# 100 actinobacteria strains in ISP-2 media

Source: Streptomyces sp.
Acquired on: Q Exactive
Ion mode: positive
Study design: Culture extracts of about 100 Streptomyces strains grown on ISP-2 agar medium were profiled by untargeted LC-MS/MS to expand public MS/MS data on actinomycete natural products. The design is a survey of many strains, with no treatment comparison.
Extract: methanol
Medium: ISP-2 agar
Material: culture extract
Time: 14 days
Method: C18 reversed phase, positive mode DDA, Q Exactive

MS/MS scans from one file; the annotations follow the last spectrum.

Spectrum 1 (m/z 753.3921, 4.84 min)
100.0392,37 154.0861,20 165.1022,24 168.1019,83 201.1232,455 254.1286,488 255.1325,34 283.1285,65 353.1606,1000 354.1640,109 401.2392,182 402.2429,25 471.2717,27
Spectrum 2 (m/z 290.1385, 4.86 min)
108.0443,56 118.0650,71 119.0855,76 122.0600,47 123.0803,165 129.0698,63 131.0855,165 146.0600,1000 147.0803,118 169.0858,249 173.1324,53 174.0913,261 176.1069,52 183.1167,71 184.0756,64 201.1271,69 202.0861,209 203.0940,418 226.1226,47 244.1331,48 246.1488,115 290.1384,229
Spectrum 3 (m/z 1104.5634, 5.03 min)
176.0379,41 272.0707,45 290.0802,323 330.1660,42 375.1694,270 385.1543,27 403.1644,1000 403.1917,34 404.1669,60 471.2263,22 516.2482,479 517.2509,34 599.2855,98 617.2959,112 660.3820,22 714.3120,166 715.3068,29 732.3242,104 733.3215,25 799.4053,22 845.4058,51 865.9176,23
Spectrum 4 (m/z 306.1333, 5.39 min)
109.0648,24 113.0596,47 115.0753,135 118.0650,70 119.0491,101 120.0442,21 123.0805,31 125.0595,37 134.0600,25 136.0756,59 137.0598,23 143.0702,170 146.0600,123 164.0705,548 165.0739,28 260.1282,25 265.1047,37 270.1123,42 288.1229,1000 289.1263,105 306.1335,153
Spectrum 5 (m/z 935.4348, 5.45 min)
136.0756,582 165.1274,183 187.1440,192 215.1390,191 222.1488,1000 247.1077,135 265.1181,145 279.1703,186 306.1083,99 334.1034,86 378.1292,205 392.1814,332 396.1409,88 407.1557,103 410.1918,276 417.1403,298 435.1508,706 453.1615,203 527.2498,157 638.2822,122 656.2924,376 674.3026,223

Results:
1 (753.3921): Not annotated.
2 (290.1385): C16H20NO4+; most likely C16H19NO4 as [M+H]+. No structure assigned.
Peak assignments: 108.0443: C6H6NO+ loss of C10H14O3 | 118.0650: C8H8N+ loss of C8H12O4 | 119.0855: C9H11+ loss of C7H9NO4 | 122.0600: C7H8NO+ loss of C9H12O3 | 123.0803: C8H11O+ loss of C8H9NO3 | 129.0698: C10H9+ loss of C6H11NO4 | 131.0855: C10H11+ loss of C6H9NO4 | 146.0600: C9H8NO+ loss of C7H12O3 | 147.0803: C10H11O+ loss of C6H9NO3 | 169.0858: C9H13O3+ loss of C7H7NO | 173.1324: C13H17+ loss of C3H3NO4 | 174.0913: C11H12NO+ loss of C5H8O3 | 176.1069: C11H14NO+ loss of C5H6O3 | 183.1167: C14H15+ loss of C2H5NO4 | 184.0756: C12H10NO+ loss of C4H10O3 | 202.0861: C12H12NO2+ loss of C4H8O2 | 203.0940: C12H13NO2+• | 226.1226: C15H16NO+ loss of CH2O2 + H2O | 244.1331: C15H18NO2+ loss of CH2O2 | 246.1488: C15H20NO2+ loss of CO2 | 290.1384: C16H20NO4+ precursor
3 (1104.5634): No annotation.
4 (306.1333): C16H20NO5+; most likely C16H19NO5 as [M+H]+. No structure assigned.
Peak assignments: 113.0596: C6H9O2+ loss of C10H11NO3 | 115.0753: C6H11O2+ loss of C10H9NO3 | 118.0650: C8H8N+ loss of C8H12O5 | 119.0491: C8H7O+ loss of C8H13NO4 | 136.0756: C8H10NO+ loss of C8H10O4 | 143.0702: C7H11O3+ loss of C9H9NO2 | 146.0600: C9H8NO+ loss of C7H12O4 | 164.0705: C9H10NO2+ loss of C7H10O3 | 270.1123: C16H16NO3+ loss of 2 H2O | 288.1229: C16H18NO4+ loss of H2O | 306.1335: C16H20NO5+ precursor
5 (935.4348): C42H63N8O16+; most likely C42H62N8O16 as [M+H]+. No structure assigned.
Possible structures for C42H62N8O16 [M+H]+ (probability): Sarpeptin B, CCC(C)CCC=CC=CC(=O)NCC(=O)NCC(=O)NC(C(=O)NC(Cc1ccc(O)cc1)C(=O)NC(C(=O)NC(CC(C)C)C(=O)NC(C(N)=O)C(O)C(=O)O)C(C)O)C(O)C(=O)O 49% | something else 51%
Peak assignments: 136.0756: C8H10NO+ | 165.1274: C11H17O+ | 187.1440: C9H19N2O2+ | 215.1390: C10H19N2O3+ | 222.1488: C13H20NO2+ | 247.1077: C13H15N2O3+ | 265.1181: C13H17N2O4+ | 279.1703: C15H23N2O3+ | 306.1083: C14H16N3O5+ | 378.1292: C17H20N3O7+ | 407.1557: C18H23N4O7+ | 410.1918: C19H28N3O7+ | 527.2498: C27H35N4O7+
